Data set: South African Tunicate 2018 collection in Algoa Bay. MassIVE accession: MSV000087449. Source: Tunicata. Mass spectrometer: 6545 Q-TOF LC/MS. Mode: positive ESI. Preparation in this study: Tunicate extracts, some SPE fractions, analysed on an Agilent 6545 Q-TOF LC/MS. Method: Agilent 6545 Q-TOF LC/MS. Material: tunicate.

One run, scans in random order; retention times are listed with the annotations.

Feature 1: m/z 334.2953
peak_list = [(57.0694,16,"C4H9+"),(58.0660,25,"C3H8N+"),(59.0681,15),(69.0688,10,"C5H9+"),(85.1009,16,"C6H13+"),(88.0735,17),(104.0696,9,"C4H10NO2+"),(111.1155,15),(166.1068,27,"C6H16NO4+ (loss of C12H24)"),(242.2466,56,"C15H32NO+ (loss of C3H8O3)"),(243.2487,10),(272.2520,15),(286.2722,44,"C17H36NO2+ (loss of CH4O2)"),(287.2701,8),(316.2792,19),(318.2024,16),(319.2034,8),(334.2936,100,"C18H40NO4+ precursor")]
Annotation: Ion formula C18H40NO4+; adduct and structure open. Eluted at 852 s.

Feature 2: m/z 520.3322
peak_list = [(89.0592,52,"C4H9O2+"),(123.1158,30,"C9H15+"),(133.0854,100,"C6H13O3+"),(135.1042,21),(144.0734,17),(177.1103,27),(193.0632,28),(221.1355,11),(305.9937,3),(371.1133,7),(375.3401,15),(412.8666,11),(503.2975,9)]
Annotation: Ion formula C22H50NO12+; adduct and structure open. Likely class: Organooxygen compounds. Eluted at 165 s.

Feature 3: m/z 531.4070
peak_list = [(57.0695,58),(69.0691,85),(71.0850,44,"C5H11+"),(73.0281,24,"C3H5O2+"),(77.0063,18,"C2H5OS+"),(85.1010,100,"C6H13+"),(88.9848,12),(97.1008,20,"C7H13+"),(104.9999,98,"C3H5O2S+"),(111.1159,69,"C8H15+"),(113.1345,31),(123.0117,47,"C3H7O3S+"),(177.0175,12),(199.1689,11),(273.1874,43,"C15H29O2S+"),(291.1985,26,"C15H31O3S+"),(345.2065,53),(347.2038,14)]
Annotation: C30H58O5S, [M+H]+: CCCCCCCCCCCCOC(=O)CCSCCC(=O)OCCCCCCC(O)CCCCC or an isomer (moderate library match). Branching and double-bond position are not determined by this spectrum. Compound class: Organic acids and derivatives / Carboxylic acids and derivatives. Eluted at 615 s.

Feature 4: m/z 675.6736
peak_list = [(55.0537,61,"C4H7+"),(57.0696,100,"C4H9+"),(67.0551,22,"C5H7+"),(69.0697,38,"C5H9+"),(71.0856,29,"C5H11+"),(79.0534,16,"C6H7+"),(81.0691,17,"C6H9+"),(83.0847,46,"C6H11+"),(96.0881,21),(97.0661,15),(97.1015,36,"C7H13+"),(98.1031,14),(100.0740,25),(101.0786,18),(111.1155,12),(121.1007,27,"C9H13+"),(125.0950,17),(128.1081,17)]
Annotation: Ion formula C44H87N2O2+; adduct and structure open. Eluted at 528 s.

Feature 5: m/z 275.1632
peak_list = [(57.0696,100,"C4H9+"),(59.0492,10,"C3H7O+"),(65.0391,17,"C5H5+"),(71.0848,73,"C5H11+"),(72.0893,9),(85.1012,50,"C6H13+ (loss of C11H10O3)"),(87.0441,24,"C4H7O2+ (loss of C13H16O)"),(121.0281,16,"C7H5O2+ (loss of C10H18O)"),(149.0215,77),(201.0469,4),(218.1128,7)]
Annotation: Ion formula C17H23O3+; adduct and structure open. Likely class: Benzene and substituted derivatives. Eluted at 577 s.
Candidates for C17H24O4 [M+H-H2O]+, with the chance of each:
- 22% monoisononyl phthalate, CC(C)CCCCCCOC(=O)c1ccccc1C(=O)O
- 5% 2-(3,5,5-trimethylhexoxycarbonyl)benzoic acid, CC(CCOC(=O)c1ccccc1C(=O)O)CC(C)(C)C
- 73% something else

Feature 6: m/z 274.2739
peak_list = [(57.0698,31,"C4H9+"),(65.9396,13),(70.0652,23,"C4H8N+"),(71.0692,12),(83.0847,33,"C6H11+ (loss of C10H25NO2)"),(85.1002,15,"C6H13+ (loss of C10H23NO2)"),(87.0443,16,"C4H7O2+ (loss of C12H29N)"),(95.0851,24,"C7H11+ (loss of C9H25NO2)"),(111.0424,34),(120.0577,7),(123.1153,11),(149.1352,20),(159.1173,26),(171.1175,13),(212.2363,65,"C14H30N+ (loss of C2H6O2)"),(217.1042,15),(258.8909,15),(274.2728,100,"C16H36NO2+ precursor")]
Annotation: Ion formula C16H36NO2+; adduct and structure open. Eluted at 259 s.
Candidates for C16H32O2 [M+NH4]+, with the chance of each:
- 14% Ethyl myristate, CCCCCCCCCCCCCC(=O)OCC
- 3% Octyl octanoate, CCCCCCCCOC(=O)CCCCCCC
- 83% something else

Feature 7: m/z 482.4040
peak_list = [(89.0594,100),(90.0624,13),(133.0864,54),(134.0866,25),(279.8176,19),(283.1750,84,"C12H27O7+ (loss of C13H29N)"),(441.7953,77),(443.8063,15)]
Annotation: C25H56NO7+; most likely C25H52O7 as [M+NH4]+. No structure assigned. Likely class: Organooxygen compounds. Eluted at 732 s.
Candidates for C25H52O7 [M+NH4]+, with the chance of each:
- 30% CCCCCCCCCCCCCOCCOCCOCCOCCOCCOCCO
- 4% CCCCCCCCCCCC(C)OCCOCCOCCOCCOCCOCCO (in silico)
- 3% CC(C)CCCCCCCCCCOCCOCCOCCOCCOCCOCCO
- 63% something else

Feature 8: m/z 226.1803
peak_list = [(55.0539,15,"C4H7+ (loss of C9H17NO2)"),(57.0688,20),(69.0322,28),(72.0454,23),(81.0689,100,"C6H9+ (loss of C7H15NO2)"),(83.0486,26,"C5H7O+ (loss of C8H17NO)"),(83.0864,23,"C6H11+ (loss of C7H13NO2)"),(85.0656,15,"C5H9O+ (loss of C8H15NO)"),(95.0851,83,"C7H11+ (loss of C6H13NO2)"),(97.0630,19),(105.0717,15),(114.0909,18,"C6H12NO+ (loss of C7H12O)"),(124.1125,16,"C8H14N+ (loss of C5H10O2)"),(147.0783,27),(167.1402,13),(173.1335,15),(175.1483,16),(197.1053,21)]
Annotation: Ion formula C13H24NO2+; adduct and structure open. Eluted at 428 s.

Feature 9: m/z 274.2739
peak_list = [(55.0550,8),(57.0708,5,"C4H9+"),(59.0492,12),(59.0654,2),(70.0649,21,"C4H8N+"),(71.0866,4),(81.0715,6),(87.0412,6),(88.0764,21,"C4H10NO+ (loss of C12H26O)"),(88.9776,10),(102.0912,22,"C5H12NO+ (loss of C11H24O)"),(106.0862,14,"C4H12NO2+ (loss of C12H24)"),(107.0859,9),(184.1342,16),(212.2399,9),(212.7926,1),(256.2624,5,"C16H34NO+ (loss of H2O)"),(274.2740,100,"C16H36NO2+ precursor")]
Annotation: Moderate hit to Lauryldiethanolamine, CCCCCCCCCCCCN(CCO)CCO; C16H35NO2 as [M+H]+. The formula is firmer than the structure. Chain, branch and double-bond positions are not determined. Eluted at 462 s.

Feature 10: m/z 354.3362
peak_list = [(56.0566,15),(57.0715,25),(67.0541,29,"C5H7+"),(69.0690,14,"C5H9+"),(70.0739,15),(71.0491,15,"C4H7O+"),(71.0853,19,"C5H11+"),(73.0472,22),(81.0697,32,"C6H9+"),(83.0851,100,"C6H11+"),(84.0887,16),(95.0850,54,"C7H11+"),(97.1010,40,"C7H13+"),(111.1162,47,"C8H15+"),(135.1164,36,"C10H15+"),(141.1259,15),(175.1479,33,"C13H19+ (loss of C9H25NO2)"),(301.2881,20,"C22H37+ (loss of 2 H2O + NH3)")]
Annotation: Ion formula C22H44NO2+; adduct and structure open. Eluted at 393 s.

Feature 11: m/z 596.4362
peak_list = [(57.0695,35,"C4H9+"),(71.0846,3),(73.0284,11,"C3H5O2+"),(85.1037,3),(89.0595,4,"C4H9O2+"),(97.1006,3),(171.1376,100,"C10H19O2+"),(172.1422,18),(173.1396,4),(177.1141,4),(181.0224,3)]
Annotation: C30H62NO10+; most likely C30H58O10 as [M+NH4]+. No structure assigned. Eluted at 370 s.
Candidates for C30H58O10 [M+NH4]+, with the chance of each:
- 31% CCCCC(CC)C(=O)OCCOCCOCCOCCOCCOCCOCCOC(=O)C(CC)CCCC
- 69% something else

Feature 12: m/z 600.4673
peak_list = [(57.0705,59,"C4H9+"),(71.0837,13),(73.0659,37),(85.1009,35,"C6H13+"),(89.0587,100,"C4H9O2+"),(123.1155,26),(133.0857,63,"C6H13O3+"),(134.0884,18),(177.1140,34,"C11H15NO+•"),(209.0893,25),(214.2250,9),(417.2536,11),(417.8996,9),(468.5081,36),(477.2318,20),(583.4411,32,"C30H63O10+ (loss of NH3)"),(584.4349,9,"C29H62NO10+ (loss of CH4)"),(600.4658,56,"C30H66NO10+ precursor")]
Annotation: Ion formula C30H66NO10+; adduct and structure open. Likely class: Organooxygen compounds. Eluted at 191 s.

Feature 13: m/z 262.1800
peak_list = [(55.0547,41,"C4H7+"),(57.0693,100,"C4H9+"),(88.0755,85,"C4H10NO+ (loss of C12H14O)"),(123.0424,54),(135.0418,28),(135.1156,72),(149.0588,80,"C9H9O2+ (loss of C7H15N)"),(157.1761,46),(161.0946,14),(182.1881,57),(262.1793,5,"C16H24NO2+ precursor")]
Annotation: Ion formula C16H24NO2+; adduct and structure open. Eluted at 560 s.
